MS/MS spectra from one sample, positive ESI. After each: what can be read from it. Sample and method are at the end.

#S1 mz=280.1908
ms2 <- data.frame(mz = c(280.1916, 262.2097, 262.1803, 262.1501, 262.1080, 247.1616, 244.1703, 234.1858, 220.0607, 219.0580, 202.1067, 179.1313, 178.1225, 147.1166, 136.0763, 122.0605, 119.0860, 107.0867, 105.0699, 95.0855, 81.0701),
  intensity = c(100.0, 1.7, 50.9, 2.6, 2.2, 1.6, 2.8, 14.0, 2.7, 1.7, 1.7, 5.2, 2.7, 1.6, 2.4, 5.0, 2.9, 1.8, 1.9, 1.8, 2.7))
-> Likely formula C16H25NO3 ([M+H]+, ion C16H26NO3+). Eluted at 8.5 min.
Peak formulas, by exact mass: 280.1916: precursor; 262.1803: C16H24NO2+; 244.1703: C16H22NO+; 234.1858: C15H24NO+; 179.1313: C11H17NO+•; 178.1225: C11H16NO+; 136.0763: C8H10NO+; 122.0605: C7H8NO+; 119.0860: C9H11+; 81.0701: C6H9+

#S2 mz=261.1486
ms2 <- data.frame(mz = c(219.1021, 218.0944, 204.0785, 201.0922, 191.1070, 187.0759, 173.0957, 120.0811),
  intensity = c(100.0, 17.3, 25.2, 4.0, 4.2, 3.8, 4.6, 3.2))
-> The ion is C16H21O3+. Eluted at 8.8 min.
Peak formulas, by exact mass: 219.1021: C13H15O3+; 218.0944: C13H14O3+•; 204.0785: C12H12O3+•; 201.0922: C13H13O2+; 191.1070: C12H15O2+; 173.0957: C12H13O+

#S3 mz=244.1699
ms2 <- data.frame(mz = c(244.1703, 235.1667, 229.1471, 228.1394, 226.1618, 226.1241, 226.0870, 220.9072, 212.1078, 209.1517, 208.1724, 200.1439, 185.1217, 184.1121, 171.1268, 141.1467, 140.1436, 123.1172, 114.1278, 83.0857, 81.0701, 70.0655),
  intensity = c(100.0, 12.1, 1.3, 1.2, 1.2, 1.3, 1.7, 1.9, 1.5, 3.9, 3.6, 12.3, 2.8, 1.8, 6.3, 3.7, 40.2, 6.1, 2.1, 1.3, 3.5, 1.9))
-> The ion is C16H22NO+. Eluted at 8.4 min.
Peak formulas, by exact mass: 244.1703: precursor; 200.1439: C14H18N+; 184.1121: C13H14N+; 140.1436: C9H18N+; 123.1172: C9H15+; 114.1278: C7H16N+; 81.0701: C6H9+; 70.0655: C4H8N+

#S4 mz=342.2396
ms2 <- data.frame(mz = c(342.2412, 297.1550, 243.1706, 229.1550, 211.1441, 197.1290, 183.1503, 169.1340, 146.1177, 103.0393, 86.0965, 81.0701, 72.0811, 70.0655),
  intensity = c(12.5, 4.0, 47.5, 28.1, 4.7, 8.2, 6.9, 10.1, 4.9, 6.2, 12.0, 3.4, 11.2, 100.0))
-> Likely formula C17H31N3O4 ([M+H]+, ion C17H32N3O4+). Eluted at 8.2 min.
Peak formulas, by exact mass: 342.2412: precursor; 243.1706: C12H23N2O3+; 229.1550: C11H21N2O3+; 211.1441: C11H19N2O2+; 197.1290: C10H17N2O2+; 183.1503: C10H19N2O+; 169.1340: C9H17N2O+; 146.1177: C7H16NO2+; 103.0393: C4H7O3+; 86.0965: C5H12N+; 72.0811: C4H10N+; 70.0655: C4H8N+

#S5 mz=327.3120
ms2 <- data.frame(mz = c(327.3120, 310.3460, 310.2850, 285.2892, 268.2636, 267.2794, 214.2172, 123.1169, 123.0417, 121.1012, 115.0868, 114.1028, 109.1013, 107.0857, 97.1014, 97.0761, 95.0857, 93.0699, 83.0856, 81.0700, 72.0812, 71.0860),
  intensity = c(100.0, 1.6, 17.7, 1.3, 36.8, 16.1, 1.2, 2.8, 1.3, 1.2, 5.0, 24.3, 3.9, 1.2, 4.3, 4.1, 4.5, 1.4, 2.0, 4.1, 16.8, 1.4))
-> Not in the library, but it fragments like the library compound (CCCCCCCCCCCCCC(=O)NCCCCN=C(N)N) offset by -14.0157 = -CH2. So [M+H]+ of C18H38N4O. Suggests one CH2 fewer (demethylated form or lower homolog). The formula is firmer than the structure. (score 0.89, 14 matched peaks). Eluted at 9.6 min.
Peak formulas, by exact mass: 327.3120: precursor; 310.2850: C18H36N3O+; 285.2892: C17H37N2O+; 268.2636: C17H34NO+; 267.2794: C17H35N2+; 214.2172: C13H28NO+; 115.0868: C5H11N2O+; 114.1028: C5H12N3+; 109.1013: C8H13+; 97.0761: C5H9N2+; 95.0857: C7H11+; 81.0700: C6H9+; 72.0812: C4H10N+; 71.0860: C5H11+

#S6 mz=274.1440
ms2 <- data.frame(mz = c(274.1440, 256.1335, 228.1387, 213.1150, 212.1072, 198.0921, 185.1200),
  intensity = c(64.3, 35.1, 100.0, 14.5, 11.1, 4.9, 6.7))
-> Likely formula C16H19NO3 ([M+H]+, ion C16H20NO3+). Class: Quinolines and derivatives. Eluted at 9.3 min.
Peak formulas, by exact mass: 274.1440: precursor; 256.1335: C16H18NO2+; 228.1387: C15H18NO+; 213.1150: C14H15NO+•; 212.1072: C14H14NO+; 198.0921: C13H12NO+
Chance of each structure for C16H19NO3 [M+H]+: Cc1c(CC(=O)O)c(=O)c2cccc(C(C)C)c2n1C (18%); Cc1[nH]c2ccc(C(C)(C)C)cc2c(=O)c1CC(=O)O (in silico) (7%); Cc1ccc(C)c2c1cc(C(C)(C)C(=O)O)c(=O)n2C (5%); COc1ccc(C)c2cc(C)c(C(C)(C)C(=O)O)nc12 (4%); other (66%)

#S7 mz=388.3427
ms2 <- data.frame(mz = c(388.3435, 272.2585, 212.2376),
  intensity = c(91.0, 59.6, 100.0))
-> Precursor ion composition C22H46NO4+; no structure assigned. Eluted at 9.8 min.
Peak formulas, by exact mass: 388.3435: precursor; 272.2585: C16H34NO2+; 212.2376: C14H30N+

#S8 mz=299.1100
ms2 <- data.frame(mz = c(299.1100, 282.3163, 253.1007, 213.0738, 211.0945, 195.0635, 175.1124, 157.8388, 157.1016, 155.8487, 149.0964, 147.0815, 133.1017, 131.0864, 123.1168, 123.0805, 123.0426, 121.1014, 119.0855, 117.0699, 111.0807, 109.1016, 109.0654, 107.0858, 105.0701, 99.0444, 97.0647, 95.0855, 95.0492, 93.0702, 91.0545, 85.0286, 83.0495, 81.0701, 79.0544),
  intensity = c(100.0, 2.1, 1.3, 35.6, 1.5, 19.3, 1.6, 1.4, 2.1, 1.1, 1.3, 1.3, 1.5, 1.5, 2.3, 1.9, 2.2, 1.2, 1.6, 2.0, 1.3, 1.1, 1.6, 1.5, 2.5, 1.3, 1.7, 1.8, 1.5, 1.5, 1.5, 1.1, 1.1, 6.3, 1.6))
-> Likely formula C12H20O7 ([M+Na]+, ion C12H20NaO7+). Eluted at 9.0 min.
Peak formulas, by exact mass: 299.1100: precursor; 213.0738: C8H14NaO5+; 211.0945: C9H16NaO4+; 195.0635: C8H12NaO4+; 157.1016: C12H13+; 133.1017: C10H13+; 131.0864: C10H11+; 123.1168: C9H15+; 123.0805: C8H11O+; 123.0426: C5H8NaO2+; 119.0855: C9H11+; 117.0699: C9H9+; 109.0654: C7H9O+; 107.0858: C8H11+; 105.0701: C8H9+; 97.0647: C6H9O+; 95.0855: C7H11+; 95.0492: C6H7O+; 93.0702: C7H9+; 91.0545: C7H7+; 81.0701: C6H9+; 79.0544: C6H7+

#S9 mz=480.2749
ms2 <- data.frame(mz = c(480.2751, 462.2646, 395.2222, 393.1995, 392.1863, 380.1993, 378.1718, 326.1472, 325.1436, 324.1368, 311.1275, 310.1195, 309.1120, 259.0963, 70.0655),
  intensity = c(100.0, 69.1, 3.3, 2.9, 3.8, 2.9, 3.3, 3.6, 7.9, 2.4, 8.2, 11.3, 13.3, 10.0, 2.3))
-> Ion formula probably C29H38NO5+. Eluted at 9.8 min.
Peak formulas, by exact mass: 480.2751: precursor; 462.2646: C29H36NO4+; 395.2222: C25H31O4+; 392.1863: C24H26NO4+; 378.1718: C23H24NO4+; 325.1436: C20H21O4+; 311.1275: C19H19O4+; 310.1195: C19H18O4+•; 309.1120: C19H17O4+; 259.0963: C15H15O4+

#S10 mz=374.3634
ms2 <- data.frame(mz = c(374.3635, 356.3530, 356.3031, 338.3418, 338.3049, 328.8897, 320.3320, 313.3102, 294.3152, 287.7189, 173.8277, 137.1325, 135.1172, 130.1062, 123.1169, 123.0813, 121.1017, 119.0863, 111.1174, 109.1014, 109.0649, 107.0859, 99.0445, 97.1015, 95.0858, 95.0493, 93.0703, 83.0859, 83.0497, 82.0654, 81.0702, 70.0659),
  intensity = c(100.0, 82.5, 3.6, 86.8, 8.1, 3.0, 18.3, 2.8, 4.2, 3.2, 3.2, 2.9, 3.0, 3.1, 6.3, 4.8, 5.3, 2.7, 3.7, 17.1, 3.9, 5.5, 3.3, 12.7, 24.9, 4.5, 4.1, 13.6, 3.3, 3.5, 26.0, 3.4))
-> Likely formula C22H47NO3 ([M+H]+, ion C22H48NO3+). Eluted at 9.5 min.
Peak formulas, by exact mass: 374.3635: precursor; 356.3530: C22H46NO2+; 338.3418: C22H44NO+; 320.3320: C22H42N+; 294.3152: C20H40N+; 123.1169: C9H15+; 123.0813: C8H11O+; 121.1017: C9H13+; 111.1174: C8H15+; 109.1014: C8H13+; 109.0649: C7H9O+; 107.0859: C8H11+; 97.1015: C7H13+; 95.0858: C7H11+; 95.0493: C6H7O+; 93.0703: C7H9+; 83.0859: C6H11+; 82.0654: C5H8N+; 81.0702: C6H9+

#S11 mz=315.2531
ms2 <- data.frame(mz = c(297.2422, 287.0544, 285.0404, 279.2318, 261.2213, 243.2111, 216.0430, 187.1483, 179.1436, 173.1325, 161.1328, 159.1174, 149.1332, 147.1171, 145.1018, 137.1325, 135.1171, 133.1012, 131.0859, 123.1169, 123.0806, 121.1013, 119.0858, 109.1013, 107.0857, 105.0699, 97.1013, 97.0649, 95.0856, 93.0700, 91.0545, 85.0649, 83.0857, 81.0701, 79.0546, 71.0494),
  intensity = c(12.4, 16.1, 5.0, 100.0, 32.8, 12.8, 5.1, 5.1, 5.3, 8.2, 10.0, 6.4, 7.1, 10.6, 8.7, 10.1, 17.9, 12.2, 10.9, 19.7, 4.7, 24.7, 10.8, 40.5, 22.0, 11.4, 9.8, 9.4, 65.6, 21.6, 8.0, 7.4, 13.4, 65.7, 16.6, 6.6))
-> Likely formula C18H34O4 ([M+H]+, ion C18H35O4+). Eluted at 9.9 min.
Peak formulas, by exact mass: 297.2422: C18H33O3+; 279.2318: C18H31O2+; 261.2213: C18H29O+; 243.2111: C18H27+; 173.1325: C13H17+; 161.1328: C12H17+; 159.1174: C12H15+; 149.1332: C11H17+; 147.1171: C11H15+; 145.1018: C11H13+; 137.1325: C10H17+; 135.1171: C10H15+; 133.1012: C10H13+; 131.0859: C10H11+; 123.1169: C9H15+; 123.0806: C8H11O+; 121.1013: C9H13+; 119.0858: C9H11+; 109.1013: C8H13+; 107.0857: C8H11+; 105.0699: C8H9+; 97.1013: C7H13+; 97.0649: C6H9O+; 95.0856: C7H11+; 93.0700: C7H9+; 91.0545: C7H7+; 85.0649: C5H9O+; 83.0857: C6H11+; 81.0701: C6H9+; 79.0546: C6H7+; 71.0494: C4H7O+
Chance of each structure for C18H34O4 [M+H]+: 18-hydroxy-(9,10)-epoxy-octadecanoate, O=C(O)CCCCCCCC1OC1CCCCCCCCO (10%); other (90%)

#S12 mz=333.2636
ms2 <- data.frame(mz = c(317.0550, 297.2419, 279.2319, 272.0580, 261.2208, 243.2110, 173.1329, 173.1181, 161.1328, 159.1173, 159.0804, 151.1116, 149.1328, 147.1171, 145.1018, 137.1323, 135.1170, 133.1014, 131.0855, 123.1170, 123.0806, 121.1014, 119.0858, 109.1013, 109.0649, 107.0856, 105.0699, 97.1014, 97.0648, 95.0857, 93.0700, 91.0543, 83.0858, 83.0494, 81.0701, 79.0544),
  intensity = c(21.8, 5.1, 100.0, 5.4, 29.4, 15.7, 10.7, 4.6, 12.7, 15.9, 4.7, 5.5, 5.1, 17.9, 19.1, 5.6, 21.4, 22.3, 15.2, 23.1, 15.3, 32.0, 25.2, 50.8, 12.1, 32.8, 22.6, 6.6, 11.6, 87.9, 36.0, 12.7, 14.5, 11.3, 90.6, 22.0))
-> Likely formula C18H36O5 ([M+H]+, ion C18H37O5+). Class: Fatty Acyls. Eluted at 9.9 min.
Peak formulas, by exact mass: 297.2419: C18H33O3+; 279.2319: C18H31O2+; 261.2208: C18H29O+; 243.2110: C18H27+; 173.1329: C13H17+; 173.1181: C9H17O3+; 161.1328: C12H17+; 159.1173: C12H15+; 151.1116: C10H15O+; 149.1328: C11H17+; 147.1171: C11H15+; 145.1018: C11H13+; 137.1323: C10H17+; 135.1170: C10H15+; 133.1014: C10H13+; 131.0855: C10H11+; 123.1170: C9H15+; 123.0806: C8H11O+; 121.1014: C9H13+; 119.0858: C9H11+; 109.1013: C8H13+; 109.0649: C7H9O+; 107.0856: C8H11+; 105.0699: C8H9+; 97.1014: C7H13+; 97.0648: C6H9O+; 95.0857: C7H11+; 93.0700: C7H9+; 91.0543: C7H7+; 83.0858: C6H11+; 83.0494: C5H7O+; 81.0701: C6H9+; 79.0544: C6H7+
Chance of each structure for C18H36O5 [M+H]+: CCCCCC(O)C(O)CC(O)CCCCCCCCC(=O)O (in silico) (5%); 9,10,13-trihydroxystearic acid, CCCCCC(O)CCC(O)C(O)CCCCCCCC(=O)O (4%); 9,12,13-trihydroxyoctadecanoic acid, CCCCCC(O)C(O)CCC(O)CCCCCCCC(=O)O (in silico) (3%); other (88%)

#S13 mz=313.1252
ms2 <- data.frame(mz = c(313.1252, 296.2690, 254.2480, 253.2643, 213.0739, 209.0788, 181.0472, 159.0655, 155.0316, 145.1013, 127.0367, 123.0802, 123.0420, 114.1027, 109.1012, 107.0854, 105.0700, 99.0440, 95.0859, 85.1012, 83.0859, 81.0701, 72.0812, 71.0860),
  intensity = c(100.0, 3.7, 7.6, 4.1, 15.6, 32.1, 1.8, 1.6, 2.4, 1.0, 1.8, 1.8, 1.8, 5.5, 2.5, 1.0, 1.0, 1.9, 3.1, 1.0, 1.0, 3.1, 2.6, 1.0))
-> Likely formula C13H22O7 ([M+Na]+, ion C13H22NaO7+). Eluted at 9.5 min.
Peak formulas, by exact mass: 313.1252: precursor; 213.0739: C8H14NaO5+; 209.0788: C9H14NaO4+; 181.0472: C7H10NaO4+; 159.0655: C7H11O4+; 155.0316: C5H8NaO4+; 127.0367: C4H8NaO3+; 123.0802: C8H11O+; 123.0420: C5H8NaO2+; 109.1012: C8H13+; 99.0440: C5H7O2+; 95.0859: C7H11+; 81.0701: C6H9+

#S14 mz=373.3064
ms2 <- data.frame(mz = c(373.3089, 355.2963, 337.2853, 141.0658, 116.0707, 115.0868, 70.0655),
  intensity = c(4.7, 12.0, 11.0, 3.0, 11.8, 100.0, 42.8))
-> Likely formula C20H40N2O4 ([M+H]+, ion C20H41N2O4+). Class: Carboxylic acids and derivatives. Eluted at 9.6 min.
Peak formulas, by exact mass: 373.3089: precursor; 355.2963: C20H39N2O3+; 337.2853: C20H37N2O2+; 116.0707: C5H10NO2+; 115.0868: C5H11N2O+; 70.0655: C4H8N+

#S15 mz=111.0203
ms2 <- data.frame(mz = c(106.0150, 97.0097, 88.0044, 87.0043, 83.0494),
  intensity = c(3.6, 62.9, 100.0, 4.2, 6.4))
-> Not annotated. Eluted at 9.3 min.

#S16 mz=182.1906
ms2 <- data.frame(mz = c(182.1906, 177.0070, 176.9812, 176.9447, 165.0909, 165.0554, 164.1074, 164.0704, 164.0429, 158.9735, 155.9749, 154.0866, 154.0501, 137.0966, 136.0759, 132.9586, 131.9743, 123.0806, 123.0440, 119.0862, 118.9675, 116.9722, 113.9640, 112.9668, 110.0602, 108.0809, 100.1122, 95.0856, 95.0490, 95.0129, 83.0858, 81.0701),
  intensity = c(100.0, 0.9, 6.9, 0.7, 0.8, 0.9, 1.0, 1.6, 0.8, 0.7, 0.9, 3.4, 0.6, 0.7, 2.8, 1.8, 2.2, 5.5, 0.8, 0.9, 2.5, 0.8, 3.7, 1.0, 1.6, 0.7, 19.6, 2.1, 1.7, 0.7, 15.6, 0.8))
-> The ion is C12H24N+. Class: Organonitrogen compounds. Eluted at 8.2 min.
Peak formulas, by exact mass: 182.1906: precursor; 100.1122: C6H14N+; 95.0856: C7H11+; 83.0858: C6H11+

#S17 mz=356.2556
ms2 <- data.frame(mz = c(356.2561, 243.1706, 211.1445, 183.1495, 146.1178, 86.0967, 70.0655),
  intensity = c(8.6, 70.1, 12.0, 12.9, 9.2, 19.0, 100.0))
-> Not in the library, but it fragments like diprotin A (CCC(C)C(N)C(=O)N1CCCC1C(=O)NC(C(=O)O)C(C)CC) offset by +14.0157 = +CH2. Formula C18H33N3O4, [M+H]+. Probably one more CH2 (methylated form or homolog); the site is not known. Eluted at 8.4 min.
Peak formulas, by exact mass: 356.2561: precursor; 243.1706: C12H23N2O3+; 211.1445: C11H19N2O2+; 183.1495: C10H19N2O+; 146.1178: C7H16NO2+; 86.0967: C5H12N+; 70.0655: C4H8N+

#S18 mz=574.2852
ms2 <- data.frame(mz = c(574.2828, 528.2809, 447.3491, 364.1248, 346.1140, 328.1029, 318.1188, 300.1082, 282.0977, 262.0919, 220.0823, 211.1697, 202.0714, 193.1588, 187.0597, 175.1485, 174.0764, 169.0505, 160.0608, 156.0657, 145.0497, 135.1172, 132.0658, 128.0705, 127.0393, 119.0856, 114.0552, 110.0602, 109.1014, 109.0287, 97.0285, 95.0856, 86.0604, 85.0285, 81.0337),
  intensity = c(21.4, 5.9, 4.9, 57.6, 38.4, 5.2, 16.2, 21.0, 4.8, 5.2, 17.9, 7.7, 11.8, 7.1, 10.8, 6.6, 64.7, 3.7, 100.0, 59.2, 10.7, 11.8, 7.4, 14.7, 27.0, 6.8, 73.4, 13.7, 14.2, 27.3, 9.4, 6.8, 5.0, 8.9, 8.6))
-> The ion is C27H44NO12+. Eluted at 9.5 min.
Peak formulas, by exact mass: 574.2828: precursor; 528.2809: C26H42NO10+; 364.1248: C14H22NO10+; 346.1140: C14H20NO9+; 328.1029: C14H18NO8+; 318.1188: C13H20NO8+; 300.1082: C13H18NO7+; 282.0977: C13H16NO6+; 262.0919: C10H16NO7+; 220.0823: C8H14NO6+; 211.1697: C13H23O2+; 202.0714: C8H12NO5+; 193.1588: C13H21O+; 187.0597: C8H11O5+; 175.1485: C13H19+; 174.0764: C7H12NO4+; 160.0608: C6H10NO4+; 156.0657: C7H10NO3+; 145.0497: C6H9O4+; 135.1172: C10H15+; 132.0658: C5H10NO3+; 128.0705: C6H10NO2+; 127.0393: C6H7O3+; 119.0856: C9H11+; 114.0552: C5H8NO2+; 110.0602: C6H8NO+; 109.1014: C8H13+; 109.0287: C6H5O2+; 97.0285: C5H5O2+; 95.0856: C7H11+; 86.0604: C4H8NO+; 85.0285: C4H5O2+; 81.0337: C5H5O+

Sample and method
Species named by the depositors: Solanum lycopersicum
MS platform: Q Exactive
Study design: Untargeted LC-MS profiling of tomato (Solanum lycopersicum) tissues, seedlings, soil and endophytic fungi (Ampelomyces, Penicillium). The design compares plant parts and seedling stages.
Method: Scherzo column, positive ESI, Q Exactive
Extract: methanol-water (1:1)
Material: soil
Project: Tomato Endophyte Positive Mode
Tags: Tomato, Endophyte
MassIVE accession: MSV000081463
